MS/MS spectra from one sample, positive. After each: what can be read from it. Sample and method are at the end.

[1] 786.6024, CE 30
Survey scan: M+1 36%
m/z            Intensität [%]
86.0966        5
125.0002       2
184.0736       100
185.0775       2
Fragments are those of a phosphatidylcholine. Mass fits PC 36:2, C44H84NO8P, as [M+H]+. Retention time: 379 s.
Assigned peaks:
  86.0966: C5H12N+
  184.0736: C5H15NO4P+

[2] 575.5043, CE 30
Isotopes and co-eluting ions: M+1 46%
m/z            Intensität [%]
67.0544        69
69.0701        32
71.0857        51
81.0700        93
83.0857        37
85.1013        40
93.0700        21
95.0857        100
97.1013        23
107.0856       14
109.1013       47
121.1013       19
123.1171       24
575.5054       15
Composition C37H67O4+; not identified further. Retention time: 379 s.
Assigned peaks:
  67.0544: C5H7+
  69.0701: C5H9+
  71.0857: C5H11+
  81.0700: C6H9+
  83.0857: C6H11+
  85.1013: C6H13+
  93.0700: C7H9+
  95.0857: C7H11+
  97.1013: C7H13+
  107.0856: C8H11+
  109.1013: C8H13+
  121.1013: C9H13+
  123.1171: C9H15+
  575.5054: C37H67O4+ (precursor)

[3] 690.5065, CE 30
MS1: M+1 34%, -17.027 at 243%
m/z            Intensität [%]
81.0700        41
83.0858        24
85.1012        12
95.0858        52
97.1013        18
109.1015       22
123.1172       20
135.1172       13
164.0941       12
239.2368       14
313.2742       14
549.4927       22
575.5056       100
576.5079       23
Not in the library, but it fragments like PE 34:2 offset by -26.0157 = -C2H2. So [M+H]+ of C37H72NO8P. The scaffold is a hypothesis. Retention time: 380 s.
Assigned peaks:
  81.0700: C6H9+
  83.0858: C6H11+
  85.1012: C6H13+
  95.0858: C7H11+
  97.1013: C7H13+
  109.1015: C8H13+
  123.1172: C9H15+
  135.1172: C10H15+
  239.2368: C16H31O+
  313.2742: C19H37O3+

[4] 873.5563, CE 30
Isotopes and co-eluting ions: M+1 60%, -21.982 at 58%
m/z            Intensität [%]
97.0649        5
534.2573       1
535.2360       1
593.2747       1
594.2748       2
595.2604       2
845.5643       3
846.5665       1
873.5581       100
No annotation. Retention time: 380 s.

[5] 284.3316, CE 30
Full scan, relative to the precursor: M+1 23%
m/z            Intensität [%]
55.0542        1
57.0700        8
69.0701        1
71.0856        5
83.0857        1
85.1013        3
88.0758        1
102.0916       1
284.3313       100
Composition C19H42N+; not identified further. Class: Organonitrogen compounds. Retention time: 380 s.
Assigned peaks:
  55.0542: C4H7+
  57.0700: C4H9+
  69.0701: C5H9+
  71.0856: C5H11+
  83.0857: C6H11+
  85.1013: C6H13+ (C13H29N lost)
  284.3313: C19H42N+ (precursor)

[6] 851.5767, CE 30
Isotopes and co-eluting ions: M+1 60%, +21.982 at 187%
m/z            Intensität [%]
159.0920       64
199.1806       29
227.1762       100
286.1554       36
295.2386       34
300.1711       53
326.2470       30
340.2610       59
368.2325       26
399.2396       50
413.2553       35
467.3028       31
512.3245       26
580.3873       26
No confident match or formula. Retention time: 380 s.

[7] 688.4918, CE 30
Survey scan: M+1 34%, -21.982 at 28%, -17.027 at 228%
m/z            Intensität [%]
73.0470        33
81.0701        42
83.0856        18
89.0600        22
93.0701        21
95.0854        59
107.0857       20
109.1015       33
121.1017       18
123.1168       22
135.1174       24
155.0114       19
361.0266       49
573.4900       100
Composition C37H71NO8P+; not identified further. Retention time: 380 s.
Assigned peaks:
  81.0701: C6H9+
  83.0856: C6H11+
  93.0701: C7H9+
  95.0854: C7H11+
  107.0857: C8H11+
  109.1015: C8H13+
  121.1017: C9H13+
  123.1168: C9H15+
  135.1174: C10H15+
  155.0114: C3H8O5P+

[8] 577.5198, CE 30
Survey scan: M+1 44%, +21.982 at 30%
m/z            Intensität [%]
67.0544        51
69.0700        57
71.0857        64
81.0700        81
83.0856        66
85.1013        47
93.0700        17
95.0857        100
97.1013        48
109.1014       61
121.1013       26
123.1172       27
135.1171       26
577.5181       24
Composition C37H69O4+; not identified further. Class: Glycerolipids. Retention time: 380 s.
Assigned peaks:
  67.0544: C5H7+
  69.0700: C5H9+
  71.0857: C5H11+
  81.0700: C6H9+
  83.0856: C6H11+
  85.1013: C6H13+
  93.0700: C7H9+
  95.0857: C7H11+
  97.1013: C7H13+
  109.1014: C8H13+
  121.1013: C9H13+
  123.1172: C9H15+
  135.1171: C10H15+
  577.5181: C37H69O4+ (precursor)

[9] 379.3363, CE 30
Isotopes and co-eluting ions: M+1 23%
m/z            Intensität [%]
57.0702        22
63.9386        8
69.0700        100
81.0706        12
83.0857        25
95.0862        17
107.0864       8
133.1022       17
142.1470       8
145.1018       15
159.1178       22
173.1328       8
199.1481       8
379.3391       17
Composition C28H43+; not identified further. Retention time: 380 s.
Ranked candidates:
  0.30 Ergosterol, CC(C)C(C)C=CC(C)C1CCC2C3=CC=C4CC(O)CCC4(C)C3CCC21C as [M+H-H2O]+
  0.04 CC1=C(C=CC2=CCCC3(C)C2CCC3C(C)C=CC(C)C(C)C)CC(O)CC1 as [M+H-H2O]+
  0.04 5alpha-ergosta-7,22-diene-3beta,5-diol, CC(C)C(C)C=CC(C)C1CCC2C3=CCC4(O)CC(O)CCC4(C)C3CCC21C as [M+H-2H2O]+
  0.04 CC(C)C(C)C=CC(C)C1CCC2C3C(O)C=C4CC(O)CCC4(C)C3CCC12C as [M+H-2H2O]+
  0.58 something else
Assigned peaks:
  57.0702: C4H9+
  69.0700: C5H9+
  81.0706: C6H9+
  83.0857: C6H11+
  95.0862: C7H11+
  107.0864: C8H11+
  133.1022: C10H13+
  145.1018: C11H13+
  159.1178: C12H15+
  173.1328: C13H17+
  199.1481: C15H19+ (C13H24 lost)
  379.3391: C28H43+ (precursor)

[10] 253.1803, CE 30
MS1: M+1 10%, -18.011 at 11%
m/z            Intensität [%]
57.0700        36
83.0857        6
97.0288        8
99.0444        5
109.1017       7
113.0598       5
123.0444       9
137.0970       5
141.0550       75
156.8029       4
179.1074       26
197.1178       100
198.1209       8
C15H25O3+; most likely C15H24O3 as [M+H]+. No structure assigned. Retention time: 381 s.
Ranked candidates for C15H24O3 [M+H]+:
  0.09 5,7-ditert-butyl-8-oxabicyclo[3.2.1]octane-3,6-dione, CC(C)(C)C1C(=O)C2(C(C)(C)C)CC(=O)CC1O2
  0.04 CC(C)(C)CC(=O)C=CC=CC(=O)OC(C)(C)C (in silico)
  0.87 something else
Assigned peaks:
  57.0700: C4H9+ (C11H16O3 lost)
  83.0857: C6H11+ (C9H14O3 lost)
  97.0288: C5H5O2+ (C10H20O lost)
  99.0444: C5H7O2+ (C10H18O lost)
  109.1017: C8H13+ (C7H12O3 lost)
  113.0598: C6H9O2+ (C9H16O lost)
  123.0444: C7H7O2+ (C8H18O lost)
  137.0970: C9H13O+ (C6H12O2 lost)
  141.0550: C7H9O3+ (C8H16 lost)
  179.1074: C11H15O2+ (C4H10O lost)
  197.1178: C11H17O3+ (C4H8 lost)

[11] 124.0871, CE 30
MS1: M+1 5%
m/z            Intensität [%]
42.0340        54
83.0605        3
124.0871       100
C6H10N3+; most likely C6H9N3 as [M+H]+. No structure assigned. Retention time: 381 s.
Ranked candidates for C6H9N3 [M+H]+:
  0.43 2,4,6-trimethyl-1,3,5-triazine, Cc1nc(C)nc(C)n1
  0.10 3,3'-Iminobispropanenitrile, N#CCCNCCC#N
  0.03 2,5-dimethylpyrimidin-4-amine, Cc1ncc(C)c(N)n1
  0.44 something else
Assigned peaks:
  42.0340: C2H4N+ (C4H6N2 lost)
  83.0605: C4H7N2+ (C2H3N lost)
  124.0871: C6H10N3+ (precursor)

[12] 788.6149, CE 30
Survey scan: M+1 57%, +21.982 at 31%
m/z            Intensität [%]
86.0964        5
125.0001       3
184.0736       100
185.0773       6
[M+H]+ of PC 36:1, C44H86NO8P (rule-based lipid annotation). Only the total of carbons and double bonds is known. Retention time: 381 s.
Assigned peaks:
  86.0964: C5H12N+
  184.0736: C5H15NO4P+

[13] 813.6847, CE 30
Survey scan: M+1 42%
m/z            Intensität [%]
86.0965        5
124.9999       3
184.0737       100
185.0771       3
[M+H]+ of SM 42:2;O2, C47H93N2O6P (rule-based lipid annotation). Sum composition; the individual chains are not resolved. Retention time: 381 s.
Assigned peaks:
  86.0965: C5H12N+
  184.0737: C5H15NO4P+

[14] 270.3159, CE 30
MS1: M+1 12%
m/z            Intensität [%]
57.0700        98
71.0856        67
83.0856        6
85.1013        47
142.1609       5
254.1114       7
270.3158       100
Composition C18H40N+; not identified further. Retention time: 382 s.
Assigned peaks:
  57.0700: C4H9+
  71.0856: C5H11+ (C13H29N lost)
  83.0856: C6H11+ (C12H29N lost)
  85.1013: C6H13+ (C12H27N lost)
  270.3158: C18H40N+ (precursor)

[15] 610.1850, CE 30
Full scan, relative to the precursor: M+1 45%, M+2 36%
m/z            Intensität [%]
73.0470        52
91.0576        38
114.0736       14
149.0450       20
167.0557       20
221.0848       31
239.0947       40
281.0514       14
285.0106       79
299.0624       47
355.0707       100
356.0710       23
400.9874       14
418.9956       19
No annotation. Retention time: 382 s.

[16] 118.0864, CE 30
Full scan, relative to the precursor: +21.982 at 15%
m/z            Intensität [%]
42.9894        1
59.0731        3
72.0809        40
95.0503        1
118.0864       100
Composition C5H12NO2+; not identified further. Retention time: 382 s.
Assigned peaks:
  72.0809: C4H10N+ (CH2O2 lost)
  118.0864: C5H12NO2+ (precursor)

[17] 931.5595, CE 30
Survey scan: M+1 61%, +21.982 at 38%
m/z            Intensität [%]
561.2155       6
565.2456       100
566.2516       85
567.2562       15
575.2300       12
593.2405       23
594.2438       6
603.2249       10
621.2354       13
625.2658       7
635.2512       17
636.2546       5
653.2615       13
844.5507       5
No annotation. Retention time: 383 s.

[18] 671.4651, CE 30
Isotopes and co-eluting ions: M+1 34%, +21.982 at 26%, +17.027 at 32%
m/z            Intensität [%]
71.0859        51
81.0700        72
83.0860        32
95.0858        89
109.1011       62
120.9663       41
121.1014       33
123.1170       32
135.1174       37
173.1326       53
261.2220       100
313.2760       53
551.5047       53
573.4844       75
C37H68O8P+; most likely C37H67O8P as [M+H]+. No structure assigned. Retention time: 383 s.
Assigned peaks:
  71.0859: C5H11+
  81.0700: C6H9+
  83.0860: C6H11+
  95.0858: C7H11+
  109.1011: C8H13+
  121.1014: C9H13+
  123.1170: C9H15+
  135.1174: C10H15+
  173.1326: C13H17+
  261.2220: C18H29O+
  551.5047: C35H67O4+ (C2HO4P lost)

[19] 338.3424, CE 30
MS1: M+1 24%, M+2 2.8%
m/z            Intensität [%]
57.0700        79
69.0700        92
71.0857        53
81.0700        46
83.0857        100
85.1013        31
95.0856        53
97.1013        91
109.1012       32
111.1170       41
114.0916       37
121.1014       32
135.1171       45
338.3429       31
Composition C22H44NO+; not identified further. Class: Fatty Acyls. Retention time: 383 s.
Assigned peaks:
  57.0700: C4H9+
  69.0700: C5H9+
  71.0857: C5H11+
  81.0700: C6H9+
  83.0857: C6H11+
  85.1013: C6H13+
  95.0856: C7H11+
  97.1013: C7H13+
  109.1012: C8H13+
  111.1170: C8H15+
  114.0916: C6H12NO+
  121.1014: C9H13+
  135.1171: C10H15+
  338.3429: C22H44NO+ (precursor)

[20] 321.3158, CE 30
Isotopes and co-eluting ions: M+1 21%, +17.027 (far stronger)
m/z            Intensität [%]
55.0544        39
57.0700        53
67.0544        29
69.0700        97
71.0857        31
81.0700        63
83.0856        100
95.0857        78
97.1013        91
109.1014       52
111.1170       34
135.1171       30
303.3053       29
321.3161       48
Composition C22H41O+; not identified further. Retention time: 384 s.
Assigned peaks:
  55.0544: C4H7+
  57.0700: C4H9+
  67.0544: C5H7+
  69.0700: C5H9+
  71.0857: C5H11+
  81.0700: C6H9+
  83.0856: C6H11+
  95.0857: C7H11+
  97.1013: C7H13+
  109.1014: C8H13+
  111.1170: C8H15+
  135.1171: C10H15+ (C12H26O lost)
  303.3053: C22H39+ (H2O lost)
  321.3161: C22H41O+ (precursor)

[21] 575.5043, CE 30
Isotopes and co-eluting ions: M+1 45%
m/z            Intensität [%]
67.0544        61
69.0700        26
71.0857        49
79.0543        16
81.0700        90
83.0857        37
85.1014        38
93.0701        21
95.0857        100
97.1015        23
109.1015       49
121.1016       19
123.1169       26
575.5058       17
Composition C37H67O4+; not identified further. Retention time: 384 s.
Assigned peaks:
  67.0544: C5H7+
  69.0700: C5H9+
  71.0857: C5H11+
  79.0543: C6H7+
  81.0700: C6H9+
  83.0857: C6H11+
  85.1014: C6H13+
  93.0701: C7H9+
  95.0857: C7H11+
  97.1015: C7H13+
  109.1015: C8H13+
  121.1016: C9H13+
  123.1169: C9H15+
  575.5058: C37H67O4+ (precursor)

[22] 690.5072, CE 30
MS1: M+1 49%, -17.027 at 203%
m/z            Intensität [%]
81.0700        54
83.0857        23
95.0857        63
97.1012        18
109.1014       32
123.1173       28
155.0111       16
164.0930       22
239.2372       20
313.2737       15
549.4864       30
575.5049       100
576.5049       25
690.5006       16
Composition C37H73NO8P+; not identified further. Class: Glycerophospholipids. Retention time: 384 s.
Assigned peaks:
  81.0700: C6H9+
  83.0857: C6H11+
  95.0857: C7H11+
  97.1012: C7H13+
  109.1014: C8H13+
  123.1173: C9H15+
  155.0111: C3H8O5P+
  164.0930: C6H14NO4+
  239.2372: C16H31O+
  313.2737: C19H37O3+
  690.5006: C37H73NO8P+ (precursor)

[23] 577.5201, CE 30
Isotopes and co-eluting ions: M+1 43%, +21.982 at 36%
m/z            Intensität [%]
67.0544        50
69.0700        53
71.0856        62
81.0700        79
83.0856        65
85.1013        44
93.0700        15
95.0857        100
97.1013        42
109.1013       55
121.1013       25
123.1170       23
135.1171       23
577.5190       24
Composition C37H69O4+; not identified further. Retention time: 385 s.
Assigned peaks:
  67.0544: C5H7+
  69.0700: C5H9+
  71.0856: C5H11+
  81.0700: C6H9+
  83.0856: C6H11+
  85.1013: C6H13+
  93.0700: C7H9+
  95.0857: C7H11+
  97.1013: C7H13+
  109.1013: C8H13+
  121.1013: C9H13+
  123.1170: C9H15+
  135.1171: C10H15+
  577.5190: C37H69O4+ (precursor)

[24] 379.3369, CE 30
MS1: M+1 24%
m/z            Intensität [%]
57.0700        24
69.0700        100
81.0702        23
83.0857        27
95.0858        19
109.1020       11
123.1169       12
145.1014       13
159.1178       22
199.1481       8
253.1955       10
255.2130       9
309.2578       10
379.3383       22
Composition C28H43+; not identified further. Retention time: 385 s.
Assigned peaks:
  57.0700: C4H9+
  69.0700: C5H9+
  81.0702: C6H9+
  83.0857: C6H11+
  95.0858: C7H11+
  109.1020: C8H13+
  123.1169: C9H15+
  145.1014: C11H13+
  159.1178: C12H15+
  199.1481: C15H19+ (C13H24 lost)
  253.1955: C19H25+ (C9H18 lost)
  309.2578: C23H33+ (C5H10 lost)
  379.3383: C28H43+ (precursor)

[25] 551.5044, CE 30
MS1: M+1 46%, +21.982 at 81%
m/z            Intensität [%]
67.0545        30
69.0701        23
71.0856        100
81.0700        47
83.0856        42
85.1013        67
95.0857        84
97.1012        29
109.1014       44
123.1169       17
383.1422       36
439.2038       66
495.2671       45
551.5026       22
Composition C35H67O4+; not identified further. Retention time: 385 s.
Assigned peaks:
  67.0545: C5H7+
  69.0701: C5H9+
  71.0856: C5H11+
  81.0700: C6H9+
  83.0856: C6H11+
  85.1013: C6H13+
  95.0857: C7H11+
  97.1012: C7H13+
  109.1014: C8H13+
  123.1169: C9H15+
  551.5026: C35H67O4+ (precursor)

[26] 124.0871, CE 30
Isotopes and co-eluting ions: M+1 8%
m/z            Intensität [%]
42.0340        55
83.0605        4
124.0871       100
C6H10N3+; most likely C6H9N3 as [M+H]+. No structure assigned. Retention time: 385 s.
Ranked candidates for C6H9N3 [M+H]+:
  0.43 2,4,6-trimethyl-1,3,5-triazine, Cc1nc(C)nc(C)n1
  0.10 3,3'-Iminobispropanenitrile, N#CCCNCCC#N
  0.03 2,5-dimethylpyrimidin-4-amine, Cc1ncc(C)c(N)n1
  0.44 something else
Assigned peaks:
  42.0340: C2H4N+ (C4H6N2 lost)
  83.0605: C4H7N2+ (C2H3N lost)
  124.0871: C6H10N3+ (precursor)

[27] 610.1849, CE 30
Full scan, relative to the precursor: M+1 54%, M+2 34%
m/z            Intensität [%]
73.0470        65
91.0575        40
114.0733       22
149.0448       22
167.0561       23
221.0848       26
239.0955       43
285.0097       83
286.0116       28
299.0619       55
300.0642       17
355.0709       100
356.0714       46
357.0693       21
Unknown. Retention time: 385 s.

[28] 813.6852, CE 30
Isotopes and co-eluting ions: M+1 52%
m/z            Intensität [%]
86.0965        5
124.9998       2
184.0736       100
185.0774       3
Lipid SM 42:2;O2 (C47H93N2O6P, [M+H]+); chains and positions are not fixed. Retention time: 386 s.
Assigned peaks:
  86.0965: C5H12N+
  184.0736: C5H15NO4P+

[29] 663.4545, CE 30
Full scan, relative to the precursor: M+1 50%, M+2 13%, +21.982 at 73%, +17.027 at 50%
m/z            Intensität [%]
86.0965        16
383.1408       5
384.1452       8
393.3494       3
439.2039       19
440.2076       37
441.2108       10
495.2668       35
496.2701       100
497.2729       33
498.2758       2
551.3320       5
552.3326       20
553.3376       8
No confident match or formula. Retention time: 386 s.

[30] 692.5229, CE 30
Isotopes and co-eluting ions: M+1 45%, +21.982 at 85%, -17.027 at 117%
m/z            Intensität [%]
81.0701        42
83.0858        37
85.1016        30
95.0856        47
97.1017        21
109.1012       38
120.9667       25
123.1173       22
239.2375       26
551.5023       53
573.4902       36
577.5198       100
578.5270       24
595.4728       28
phosphatidylethanolamine; PE 32:0; C37H74NO8P; [M+H]+. Retention time: 386 s.
Assigned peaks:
  81.0701: C6H9+
  83.0858: C6H11+
  85.1016: C6H13+
  95.0856: C7H11+
  97.1017: C7H13+
  109.1012: C8H13+
  123.1173: C9H15+
  239.2375: C16H31O+
  578.5270: C33H73NO4P+ (C4H2O4 lost)
  595.4728: C35H66NO4P+•

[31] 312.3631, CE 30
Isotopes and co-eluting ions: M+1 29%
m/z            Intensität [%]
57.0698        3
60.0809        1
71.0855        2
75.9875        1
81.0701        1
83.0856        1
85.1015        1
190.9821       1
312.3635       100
Ion formula probably C21H46N+. Retention time: 386 s.
Assigned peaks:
  57.0698: C4H9+
  60.0809: C3H10N+
  71.0855: C5H11+
  83.0856: C6H11+
  85.1015: C6H13+
  312.3635: C21H46N+ (precursor)

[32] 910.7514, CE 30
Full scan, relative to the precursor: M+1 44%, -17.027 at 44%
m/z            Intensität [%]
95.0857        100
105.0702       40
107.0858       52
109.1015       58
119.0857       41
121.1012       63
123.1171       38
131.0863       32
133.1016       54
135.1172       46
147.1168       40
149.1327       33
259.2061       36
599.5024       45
Ion formula probably C57H100NO7+. Retention time: 386 s.
Assigned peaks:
  95.0857: C7H11+
  105.0702: C8H9+
  107.0858: C8H11+
  109.1015: C8H13+
  119.0857: C9H11+
  121.1012: C9H13+
  123.1171: C9H15+
  131.0863: C10H11+
  133.1016: C10H13+
  135.1172: C10H15+
  147.1168: C11H15+
  149.1327: C11H17+
  259.2061: C18H27O+

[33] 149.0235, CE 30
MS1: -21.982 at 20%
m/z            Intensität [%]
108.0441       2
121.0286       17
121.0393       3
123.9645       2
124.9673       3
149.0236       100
Composition C8H5O3+; not identified further. Retention time: 386 s.
Assigned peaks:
  121.0286: C7H5O2+ (CO lost)
  149.0236: C8H5O3+ (precursor)

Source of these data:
Source: Staphylococcus xylosus
Mass spectrometer: Thermo Orbitrap Exploris 120
Study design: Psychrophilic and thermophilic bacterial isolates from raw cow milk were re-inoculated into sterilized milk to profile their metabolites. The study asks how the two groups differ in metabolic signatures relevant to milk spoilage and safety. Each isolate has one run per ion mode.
Strain: isolate E63
Treatment: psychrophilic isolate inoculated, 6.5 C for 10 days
Material: sterilized milk culture
Method: positive ion mode
Group: psychrophile
Project: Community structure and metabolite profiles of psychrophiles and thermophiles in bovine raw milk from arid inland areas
